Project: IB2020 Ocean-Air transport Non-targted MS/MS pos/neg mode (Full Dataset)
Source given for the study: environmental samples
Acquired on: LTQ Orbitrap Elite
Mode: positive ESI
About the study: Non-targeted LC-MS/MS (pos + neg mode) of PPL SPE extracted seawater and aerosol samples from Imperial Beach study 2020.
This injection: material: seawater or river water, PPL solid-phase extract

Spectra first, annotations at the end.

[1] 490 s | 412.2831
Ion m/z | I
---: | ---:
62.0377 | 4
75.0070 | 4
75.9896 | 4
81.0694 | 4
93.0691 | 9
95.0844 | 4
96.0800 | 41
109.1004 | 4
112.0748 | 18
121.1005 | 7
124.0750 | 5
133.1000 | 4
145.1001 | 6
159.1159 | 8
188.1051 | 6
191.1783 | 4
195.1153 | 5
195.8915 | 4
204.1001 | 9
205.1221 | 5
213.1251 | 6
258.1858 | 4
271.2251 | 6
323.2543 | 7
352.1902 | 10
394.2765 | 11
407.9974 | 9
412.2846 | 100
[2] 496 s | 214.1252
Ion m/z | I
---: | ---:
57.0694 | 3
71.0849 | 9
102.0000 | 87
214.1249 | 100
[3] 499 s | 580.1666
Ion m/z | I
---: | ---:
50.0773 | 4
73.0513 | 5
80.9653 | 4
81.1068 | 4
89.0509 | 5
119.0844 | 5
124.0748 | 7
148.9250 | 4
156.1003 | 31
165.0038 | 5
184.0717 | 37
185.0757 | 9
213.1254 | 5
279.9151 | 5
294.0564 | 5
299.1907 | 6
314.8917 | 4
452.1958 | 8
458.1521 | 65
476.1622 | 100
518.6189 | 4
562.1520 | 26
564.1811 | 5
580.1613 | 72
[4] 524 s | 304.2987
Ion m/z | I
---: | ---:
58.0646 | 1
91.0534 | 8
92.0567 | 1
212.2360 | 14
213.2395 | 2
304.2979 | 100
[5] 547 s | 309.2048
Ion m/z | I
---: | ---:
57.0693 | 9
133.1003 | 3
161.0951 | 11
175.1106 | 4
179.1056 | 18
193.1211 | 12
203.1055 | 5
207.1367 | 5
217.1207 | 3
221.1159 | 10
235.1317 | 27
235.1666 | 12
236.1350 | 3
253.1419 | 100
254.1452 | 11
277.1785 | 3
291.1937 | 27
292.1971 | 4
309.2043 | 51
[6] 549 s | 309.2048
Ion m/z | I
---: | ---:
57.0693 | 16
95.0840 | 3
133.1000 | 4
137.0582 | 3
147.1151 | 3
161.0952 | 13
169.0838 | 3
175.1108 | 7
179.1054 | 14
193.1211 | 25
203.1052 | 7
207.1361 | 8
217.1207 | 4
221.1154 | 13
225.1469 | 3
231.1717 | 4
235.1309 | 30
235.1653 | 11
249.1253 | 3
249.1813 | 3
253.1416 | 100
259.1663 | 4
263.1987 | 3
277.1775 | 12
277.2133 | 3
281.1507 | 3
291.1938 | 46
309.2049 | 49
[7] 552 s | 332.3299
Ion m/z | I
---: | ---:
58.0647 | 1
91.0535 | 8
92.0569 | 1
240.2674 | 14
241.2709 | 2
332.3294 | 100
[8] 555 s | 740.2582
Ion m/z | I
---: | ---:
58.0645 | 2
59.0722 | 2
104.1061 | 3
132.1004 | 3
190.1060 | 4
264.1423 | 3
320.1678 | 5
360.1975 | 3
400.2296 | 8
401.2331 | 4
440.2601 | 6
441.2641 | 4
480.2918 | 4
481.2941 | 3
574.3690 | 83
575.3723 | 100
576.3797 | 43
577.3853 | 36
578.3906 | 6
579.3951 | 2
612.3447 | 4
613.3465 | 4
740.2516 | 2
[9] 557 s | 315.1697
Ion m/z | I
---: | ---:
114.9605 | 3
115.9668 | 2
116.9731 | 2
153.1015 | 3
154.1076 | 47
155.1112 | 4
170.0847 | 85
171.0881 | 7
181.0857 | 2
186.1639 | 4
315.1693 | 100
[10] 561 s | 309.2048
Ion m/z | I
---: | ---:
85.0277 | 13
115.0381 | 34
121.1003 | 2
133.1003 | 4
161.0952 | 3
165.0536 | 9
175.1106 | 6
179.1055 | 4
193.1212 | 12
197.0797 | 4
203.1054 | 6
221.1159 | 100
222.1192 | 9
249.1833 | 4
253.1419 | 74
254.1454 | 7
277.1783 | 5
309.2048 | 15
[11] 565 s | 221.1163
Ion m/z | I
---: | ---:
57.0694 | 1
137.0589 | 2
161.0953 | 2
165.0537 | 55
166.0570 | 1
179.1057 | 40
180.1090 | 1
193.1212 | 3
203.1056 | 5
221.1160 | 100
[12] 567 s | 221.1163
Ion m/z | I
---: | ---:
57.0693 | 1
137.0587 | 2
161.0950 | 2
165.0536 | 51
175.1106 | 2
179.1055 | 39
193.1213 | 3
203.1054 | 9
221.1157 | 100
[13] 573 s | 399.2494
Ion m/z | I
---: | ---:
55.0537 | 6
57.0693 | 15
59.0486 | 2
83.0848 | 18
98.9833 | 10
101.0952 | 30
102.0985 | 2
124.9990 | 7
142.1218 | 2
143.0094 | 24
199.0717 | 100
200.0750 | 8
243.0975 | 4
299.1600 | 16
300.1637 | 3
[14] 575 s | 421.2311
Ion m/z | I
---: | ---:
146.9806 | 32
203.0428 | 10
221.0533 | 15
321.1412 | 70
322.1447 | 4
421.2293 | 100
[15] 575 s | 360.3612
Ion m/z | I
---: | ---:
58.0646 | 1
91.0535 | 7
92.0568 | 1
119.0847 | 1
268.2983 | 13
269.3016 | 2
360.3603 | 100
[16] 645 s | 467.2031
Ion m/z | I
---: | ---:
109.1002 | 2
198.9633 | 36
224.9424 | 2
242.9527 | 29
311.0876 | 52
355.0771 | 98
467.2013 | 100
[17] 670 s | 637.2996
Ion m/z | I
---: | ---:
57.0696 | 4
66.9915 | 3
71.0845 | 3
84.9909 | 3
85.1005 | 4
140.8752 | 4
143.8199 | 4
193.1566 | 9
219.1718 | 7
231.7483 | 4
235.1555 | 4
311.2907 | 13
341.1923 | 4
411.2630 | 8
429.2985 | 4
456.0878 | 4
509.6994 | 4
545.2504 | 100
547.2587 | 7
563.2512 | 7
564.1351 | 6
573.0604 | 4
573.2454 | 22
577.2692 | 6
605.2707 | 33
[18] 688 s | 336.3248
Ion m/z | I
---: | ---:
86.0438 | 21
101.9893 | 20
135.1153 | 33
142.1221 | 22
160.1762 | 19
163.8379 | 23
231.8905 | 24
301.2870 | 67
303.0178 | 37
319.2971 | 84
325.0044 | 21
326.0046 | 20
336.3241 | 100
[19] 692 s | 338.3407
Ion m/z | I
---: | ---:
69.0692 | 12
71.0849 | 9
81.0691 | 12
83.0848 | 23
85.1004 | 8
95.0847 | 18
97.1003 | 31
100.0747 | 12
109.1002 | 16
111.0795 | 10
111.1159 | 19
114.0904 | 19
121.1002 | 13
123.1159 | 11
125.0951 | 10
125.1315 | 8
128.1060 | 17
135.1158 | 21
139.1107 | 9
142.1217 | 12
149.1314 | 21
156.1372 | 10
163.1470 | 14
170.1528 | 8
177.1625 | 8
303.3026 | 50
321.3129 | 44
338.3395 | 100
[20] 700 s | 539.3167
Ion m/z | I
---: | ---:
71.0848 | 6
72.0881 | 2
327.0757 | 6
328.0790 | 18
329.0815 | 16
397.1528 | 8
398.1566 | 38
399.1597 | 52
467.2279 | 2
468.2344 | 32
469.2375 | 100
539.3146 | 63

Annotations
1 (412.2831): Not annotated.
2 (214.1252): Best structure, with high confidence: Octhilinone, CCCCCCCCn1sccc1=O (C11H19NOS, [M+H]+). (p = 0.97).
Chance of each structure for C11H19NOS [M+H]+: Octhilinone, CCCCCCCCn1sccc1=O, p=0.97; something else, p=0.03
Peak formulas, by exact mass: m/z 214.1249 precursor; m/z 102.0000 C3H4NOS+; m/z 71.0849 C5H11+ from *CCCCC
3 (580.1666): Formula C24H25F3N7O5P ([M+H]+), rings plus double bonds: 15. No structure assigned.
Peak formulas, by exact mass: m/z 580.1613 precursor; m/z 562.1520 C24H24F3N7O4P+ (loss of H2O); m/z 452.1958 C23H24F2N7O+; m/z 124.0748 C7H10NO+; m/z 119.0844 C9H11+
4 (304.2987): [M]+ of C21H38N: Benzododecinium, CCCCCCCCCCCC[N+](C)(C)Cc1ccccc1, or an isomer much like it.
Chance of each structure for C21H38N [M]+: Benzododecinium, CCCCCCCCCCCC[N+](C)(C)Cc1ccccc1, p=0.97; something else, p=0.03
Peak formulas, by exact mass: m/z 304.2979 precursor; m/z 212.2360 C14H30N+ (loss of C7H8); m/z 91.0534 C7H7+
5 (309.2048): The ion is C18H29O4+.
Peak formulas, by exact mass: m/z 309.2043 precursor; m/z 291.1937 C18H27O3+ (loss of H2O); m/z 253.1419 C14H21O4+ (loss of C4H8); m/z 235.1666 C15H23O2+ (loss of C3H6O2); m/z 235.1317 C14H19O3+ (loss of C4H10O); m/z 221.1159 C13H17O3+ (loss of C5H12O); m/z 207.1367 C13H19O2+; m/z 193.1211 C12H17O2+; m/z 179.1056 C11H15O2+; m/z 175.1106 C12H15O+; m/z 161.0951 C11H13O+; m/z 57.0693 C4H9+
6 (309.2048): The ion is C18H29O4+.
Peak formulas, by exact mass: m/z 309.2049 precursor; m/z 291.1938 C18H27O3+ (loss of H2O); m/z 277.1775 C17H25O3+ (loss of CH4O); m/z 253.1416 C14H21O4+ (loss of C4H8); m/z 235.1309 C14H19O3+ (loss of C4H10O); m/z 221.1154 C13H17O3+ (loss of C5H12O); m/z 207.1361 C13H19O2+; m/z 193.1211 C12H17O2+; m/z 179.1054 C11H15O2+; m/z 175.1108 C12H15O+; m/z 161.0952 C11H13O+; m/z 133.1000 C10H13+; m/z 57.0693 C4H9+
7 (332.3299): [M]+ of C23H42N: Benzyl-dimethyl-tetradecylammonium, CCCCCCCCCCCCCC[N+](C)(C)Cc1ccccc1, or an isomer much like it. (p = 0.96).
Chance of each structure for C23H42N [M]+: Benzyl-dimethyl-tetradecylammonium, CCCCCCCCCCCCCC[N+](C)(C)Cc1ccccc1, p=0.96; something else, p=0.04
Peak formulas, by exact mass: m/z 332.3294 precursor; m/z 240.2674 C16H34N+ (loss of C7H8); m/z 91.0535 C7H7+; m/z 58.0647 C3H8N+
8 (740.2582): Not annotated.
9 (315.1697): Not annotated.
10 (309.2048): The ion is C18H29O4+. (p = 0.99).
Peak formulas, by exact mass: m/z 309.2048 precursor; m/z 277.1783 C17H25O3+ (loss of CH4O); m/z 253.1419 C14H21O4+ (loss of C4H8); m/z 221.1159 C13H17O3+ (loss of C5H12O); m/z 197.0797 C10H13O4+; m/z 193.1212 C12H17O2+; m/z 179.1055 C11H15O2+; m/z 175.1106 C12H15O+; m/z 165.0536 C9H9O3+; m/z 115.0381 C5H7O3+; m/z 85.0277 C4H5O2+
11 (221.1163): The ion is C13H17O3+.
Peak formulas, by exact mass: m/z 221.1160 precursor; m/z 203.1056 C13H15O2+ (loss of H2O); m/z 193.1212 C12H17O2+ (loss of CO); m/z 179.1057 C11H15O2+ (loss of C2H2O); m/z 165.0537 C9H9O3+ (loss of C4H8)
12 (221.1163): The ion is C13H17O3+.
Peak formulas, by exact mass: m/z 221.1157 precursor; m/z 203.1054 C13H15O2+ (loss of H2O); m/z 193.1213 C12H17O2+ (loss of CO); m/z 179.1055 C11H15O2+ (loss of C2H2O); m/z 165.0536 C9H9O3+ (loss of C4H8); m/z 161.0950 C11H13O+ (loss of C2H4O2)
13 (399.2494): Tri(butoxyethyl)phosphate, C18H39O7P, [M+H]+, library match (level 2). SMILES CCCCOCCOP(=O)(OCCOCCCC)OCCOCCCC.
Peak formulas, by exact mass: m/z 299.1600 C12H28O6P+; m/z 243.0975 C8H20O6P+; m/z 199.0717 C6H16O5P+; m/z 143.0094 C2H8O5P+; m/z 124.9990 C2H6O4P+; m/z 101.0952 C6H13O+; m/z 98.9833 H4O4P+; m/z 83.0848 C6H11+; m/z 59.0486 C3H7O+; m/z 57.0693 C4H9+
14 (421.2311): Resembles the [M+Na]+ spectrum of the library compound (CCCCOCCOP(=O)(OCCOCCCC)OCCOCCC(C)O, m/z 437.2275); the precursor differs by -O. Ion C18H39NaO7P+, neutral C18H39O7P. Most simply one oxygen fewer (a deoxy form), position undetermined. The link is tentative.
Peak formulas, by exact mass: m/z 421.2293 precursor; m/z 321.1412 C12H27NaO6P+; m/z 221.0533 C6H15NaO5P+; m/z 203.0428 C6H13NaO4P+; m/z 146.9806 C2H5NaO4P+
15 (360.3612): The ion is C25H46N+.
Peak formulas, by exact mass: m/z 360.3603 precursor; m/z 268.2983 C18H38N+ (loss of C7H8); m/z 119.0847 C9H11+; m/z 91.0535 C7H7+
16 (467.2031): Unknown.
17 (637.2996): C37H41N4O6+; most likely C37H40N4O6 as [M+H]+. No structure assigned. Class: Tetrapyrroles and derivatives.
Chance of each structure for C37H40N4O6 [M+H]+: C=Cc1c(C)c2cc3nc(c(CC(=O)OC)c4nc(cc5[nH]c(cc1[nH]2)c(C)c5CC)C(C)=C4C(=O)OC)C(=CCC(=O)OC)C3C, p=0.30; C=Cc1c2[nH]c(c1C)C=C1NC(=C3c4[nH]c(c(C)c4C(=O)C3C(=O)OC)C=c3[nH]c(c(C=O)c3CC)=C2)C(CCC(=O)OCC)C1C, p=0.04; C=Cc1cc2cc3[nH]c(cc4nc(cc5nc(cc1[nH]2)C(C)=C5CCC(=O)OC)C(CCC(=O)OC)=C4C)c(C)c3CCC(=O)OC, p=0.03; C=Cc1c(C)c2cc3nc(c(CCC(=O)OC)c4nc(cc5[nH]c(cc1[nH]2)c(C)c5CC)C(C)=C4C(=O)OC)C(CCC(=O)O)=C3C, p=0.03; something else, p=0.60
Peak formulas, by exact mass: m/z 605.2707 C36H37N4O5+ (loss of CH4O); m/z 573.2454 C35H33N4O4+ (loss of C2H8O2); m/z 563.2512 C35H35N2O5+ (loss of C2H6N2O); m/z 545.2504 C34H33N4O3+ (loss of C3H8O3); m/z 219.1718 C15H23O+; m/z 193.1566 C13H21O+; m/z 57.0696 C4H9+
18 (336.3248): The ion is C22H42NO+.
Peak formulas, by exact mass: m/z 336.3241 precursor; m/z 319.2971 C22H39O+ (loss of NH3); m/z 301.2870 C22H37+ (loss of H2O + NH3); m/z 142.1221 C8H16NO+; m/z 135.1153 C10H15+
19 (338.3407): [M+H]+ of FA 22:1 amide, C22H43NO; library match, given at the level the spectrum supports.
Peak formulas, by exact mass: m/z 338.3395 precursor; m/z 321.3129 C22H41O+ (loss of NH3); m/z 303.3026 C22H39+ (loss of H2O + NH3); m/z 177.1625 C13H21+; m/z 170.1528 C10H20NO+; m/z 163.1470 C12H19+; m/z 156.1372 C9H18NO+; m/z 149.1314 C11H17+; m/z 142.1217 C8H16NO+; m/z 139.1107 C9H15O+; m/z 135.1158 C10H15+; m/z 128.1060 C7H14NO+; m/z 125.1315 C9H17+; m/z 125.0951 C8H13O+; m/z 123.1159 C9H15+; m/z 121.1002 C9H13+; m/z 114.0904 C6H12NO+; m/z 111.1159 C8H15+; m/z 111.0795 C7H11O+; m/z 109.1002 C8H13+; m/z 100.0747 C5H10NO+; m/z 97.1003 C7H13+; m/z 95.0847 C7H11+; m/z 85.1004 C6H13+; m/z 83.0848 C6H11+; m/z 81.0691 C6H9+
20 (539.3167): Not annotated.
